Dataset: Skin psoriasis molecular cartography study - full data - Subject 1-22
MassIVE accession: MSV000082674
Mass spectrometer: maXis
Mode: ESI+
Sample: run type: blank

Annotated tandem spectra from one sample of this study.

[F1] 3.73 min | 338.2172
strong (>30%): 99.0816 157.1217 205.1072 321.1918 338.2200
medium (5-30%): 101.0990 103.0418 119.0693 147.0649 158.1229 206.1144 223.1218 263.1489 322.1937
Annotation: Fragment formulas: 321.1918 C15H29O7+, 263.1489 C12H23O6+, 205.1072 C9H17O5+, 157.1217 C9H17O2+, 147.0649 C6H11O4+, 99.0816 C6H11O+. Ion C15H32NO7+, likely [M+NH4]+ of C15H28O7; structure open. Confidence 0.97.

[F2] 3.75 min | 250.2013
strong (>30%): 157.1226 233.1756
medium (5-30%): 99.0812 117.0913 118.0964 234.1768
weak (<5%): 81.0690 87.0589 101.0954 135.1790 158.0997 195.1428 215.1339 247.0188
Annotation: Peaks explained: 233.1756 C12H25O4+, 157.1226 C9H17O2+, 117.0913 C6H13O2+, 99.0812 C6H11O+. Ion C12H28NO4+, likely [M+NH4]+ of C12H24O4; structure open. Confidence 0.94.

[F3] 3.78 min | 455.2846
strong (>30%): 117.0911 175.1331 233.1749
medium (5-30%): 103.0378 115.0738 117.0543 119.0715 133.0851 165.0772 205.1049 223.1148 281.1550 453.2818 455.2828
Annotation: Fragment formulas: 233.1749 C12H25O4+, 117.0911 C6H13O2+. Ion C21H43O10+, likely [M+H]+ of C21H42O10; structure open. Confidence 0.94.

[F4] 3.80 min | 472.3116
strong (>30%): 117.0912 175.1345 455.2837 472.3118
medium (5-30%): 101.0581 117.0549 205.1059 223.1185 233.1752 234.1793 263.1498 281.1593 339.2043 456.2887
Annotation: The ion is C21H46NO10+. Confidence 0.98.

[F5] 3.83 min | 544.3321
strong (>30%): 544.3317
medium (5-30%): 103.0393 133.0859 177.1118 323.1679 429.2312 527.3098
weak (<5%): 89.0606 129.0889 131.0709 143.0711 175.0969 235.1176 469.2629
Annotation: Assigned ions: 527.3098 C24H47O12+, 429.2312 C18H37O11+, 133.0859 C6H13O3+, 103.0393 C4H7O3+. Ion C24H50NO12+, likely [M+NH4]+ of C24H46O12; structure open. Confidence 0.94.

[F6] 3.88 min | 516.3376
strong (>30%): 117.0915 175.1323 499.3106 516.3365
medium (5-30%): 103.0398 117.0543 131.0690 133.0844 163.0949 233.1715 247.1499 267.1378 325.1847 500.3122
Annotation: Fragment formulas: 499.3106 C23H47O11+, 325.1847 C14H29O8+, 117.0915 C6H13O2+. Ion C23H50NO11+, likely [M+NH4]+ of C23H46O11; structure open. Confidence 0.93.

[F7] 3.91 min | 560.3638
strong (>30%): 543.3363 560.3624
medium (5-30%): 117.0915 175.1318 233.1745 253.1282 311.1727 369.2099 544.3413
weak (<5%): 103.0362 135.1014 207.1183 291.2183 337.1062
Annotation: Fragments: 543.3363 C25H51O12+, 253.1282 C10H21O7+, 233.1745 C12H25O4+, 117.0915 C6H13O2+. Ion C25H54NO12+, likely [M+NH4]+ of C25H50O12; structure open. Confidence 0.94.

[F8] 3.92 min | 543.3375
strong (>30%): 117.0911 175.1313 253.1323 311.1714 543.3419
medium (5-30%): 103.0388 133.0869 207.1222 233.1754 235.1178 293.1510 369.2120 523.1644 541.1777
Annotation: The ion is C25H51O12+. This ion alone may not settle the call. Confidence 0.95.

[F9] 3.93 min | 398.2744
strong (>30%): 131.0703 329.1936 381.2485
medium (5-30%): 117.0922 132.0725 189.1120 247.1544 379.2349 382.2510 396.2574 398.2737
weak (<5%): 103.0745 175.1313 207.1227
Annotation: Peaks explained: 381.2485 C18H37O8+, 189.1120 C9H17O4+, 131.0703 C6H11O3+, 103.0745 C5H11O2+. Ion C18H40NO8+, likely [M+NH4]+ of C18H36O8; structure open. Confidence 0.97.
Chance of each structure for C18H36O8 [M+NH4]+: CC(O)COC(C)COC(C)COC(C)COC(C)COC(C)C(=O)O (in silico) 0.15; CC(O)COC(C)COC(C)COC(C)C(=O)OC(C)COC(C)CO 0.09; CC(O)COC(C)COC(C)COC(C)COC(C)COCCC(=O)O 0.05; something else 0.71

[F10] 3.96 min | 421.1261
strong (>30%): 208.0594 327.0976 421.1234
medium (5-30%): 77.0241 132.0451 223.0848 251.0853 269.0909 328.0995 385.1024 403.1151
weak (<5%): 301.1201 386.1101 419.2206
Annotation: Not annotated.

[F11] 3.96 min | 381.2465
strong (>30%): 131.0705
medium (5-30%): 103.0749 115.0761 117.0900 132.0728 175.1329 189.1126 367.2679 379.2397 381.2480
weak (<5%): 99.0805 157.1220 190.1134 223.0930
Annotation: Fragment formulas: 189.1126 C9H17O4+, 131.0705 C6H11O3+, 117.0900 C6H13O2+, 115.0761 C6H11O2+, 103.0749 C5H11O2+, 99.0805 C6H11O+. Ion C18H37O8+, likely [M+H]+ of C18H36O8; structure open. Likely class: Organooxygen compounds. Confidence 0.93.
Chance of each structure for C18H36O8 [M+H]+: CC(O)COC(C)COC(C)COC(C)COC(C)COC(C)C(=O)O (in silico) 0.15; CC(O)COC(C)COC(C)COC(C)C(=O)OC(C)COC(C)CO 0.09; CC(O)COC(C)COC(C)COC(C)COC(C)COCCC(=O)O 0.04; something else 0.72

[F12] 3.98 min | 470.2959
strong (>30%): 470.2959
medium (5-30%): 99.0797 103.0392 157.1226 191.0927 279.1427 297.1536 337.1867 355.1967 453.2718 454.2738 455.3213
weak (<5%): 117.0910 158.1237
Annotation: Ion C21H44NO10+, likely [M+NH4]+ of C21H40O10; structure open. Confidence 0.92.
Chance of each structure for C21H40O10 [M+NH4]+: C=CCOCC(C)OCC(C)OCCOCCOCCOCCOCCOCC(=O)O (in silico) 0.14; something else 0.86

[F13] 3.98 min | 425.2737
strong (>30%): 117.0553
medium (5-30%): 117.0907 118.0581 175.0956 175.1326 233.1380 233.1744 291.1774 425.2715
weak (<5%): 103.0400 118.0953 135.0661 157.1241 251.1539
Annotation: Peaks explained: 175.0956 C8H15O4+, 117.0907 C6H13O2+, 117.0553 C5H9O3+. Ion C20H41O9+, likely [M+H]+ of C20H40O9; structure open. Confidence 0.94.
Chance of each structure for C20H40O9 [M+H]+: CC(O)COC(C)COC(C)COC(C)COC(C)COC(C)COCC(=O)O (in silico) 0.14; CC(CO)OCC(C)OCC(C)OCC(C)OCC(C)OCC(C)OCC(=O)O (in silico) 0.03; something else 0.83

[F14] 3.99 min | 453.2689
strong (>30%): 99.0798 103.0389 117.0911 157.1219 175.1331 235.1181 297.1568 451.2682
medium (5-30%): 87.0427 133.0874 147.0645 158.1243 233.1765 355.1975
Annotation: Main product ions: 157.1219 C9H17O2+, 117.0911 C6H13O2+, 103.0389 C4H7O3+, 99.0798 C6H11O+. The ion is C21H41O10+. Confidence 0.97.

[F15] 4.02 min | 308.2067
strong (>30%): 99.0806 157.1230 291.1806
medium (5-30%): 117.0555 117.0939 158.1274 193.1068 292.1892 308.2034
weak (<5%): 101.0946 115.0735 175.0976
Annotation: Fragments: 291.1806 C14H27O6+, 193.1068 C8H17O5+, 157.1230 C9H17O2+, 117.0555 C5H9O3+, 99.0806 C6H11O+. Ion C14H30NO6+, likely [M+NH4]+ of C14H26O6; structure open. Confidence 0.96.

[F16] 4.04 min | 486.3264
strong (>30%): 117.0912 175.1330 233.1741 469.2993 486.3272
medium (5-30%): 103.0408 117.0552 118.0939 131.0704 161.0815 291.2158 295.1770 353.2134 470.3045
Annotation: Peaks explained: 469.2993 C22H45O10+, 291.2158 C15H31O5+, 233.1741 C12H25O4+, 131.0704 C6H11O3+, 117.0912 C6H13O2+, 117.0552 C5H9O3+. Ion C22H48NO10+, likely [M+NH4]+ of C22H44O10; structure open. Confidence 0.95.

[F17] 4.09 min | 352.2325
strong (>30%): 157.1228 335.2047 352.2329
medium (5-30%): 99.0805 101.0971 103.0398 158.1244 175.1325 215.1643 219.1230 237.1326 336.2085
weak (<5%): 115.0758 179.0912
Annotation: Fragment formulas: 335.2047 C16H31O7+, 157.1228 C9H17O2+. Ion C16H34NO7+, likely [M+NH4]+ of C16H30O7; structure open. Confidence 0.98.

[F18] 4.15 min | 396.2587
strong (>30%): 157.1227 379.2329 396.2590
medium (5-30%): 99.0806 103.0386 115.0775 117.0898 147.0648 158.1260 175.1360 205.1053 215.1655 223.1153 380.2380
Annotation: Ion C18H38NO8+, likely [M+NH4]+ of C18H34O8; structure open. Likely class: Carboxylic acids and derivatives. Confidence 0.97.

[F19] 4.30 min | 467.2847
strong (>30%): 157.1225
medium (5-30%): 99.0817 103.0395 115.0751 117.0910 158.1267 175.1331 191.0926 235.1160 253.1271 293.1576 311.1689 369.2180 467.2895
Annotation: Main product ions: 253.1271 C10H21O7+, 157.1225 C9H17O2+, 103.0395 C4H7O3+. Ion C22H43O10+, likely [M+H]+ of C22H42O10; structure open. Likely class: Carboxylic acids and derivatives. Confidence 0.93.

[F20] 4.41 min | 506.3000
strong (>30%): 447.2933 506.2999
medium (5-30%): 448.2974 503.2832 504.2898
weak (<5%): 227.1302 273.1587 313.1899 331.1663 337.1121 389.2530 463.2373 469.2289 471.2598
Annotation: Unassigned.
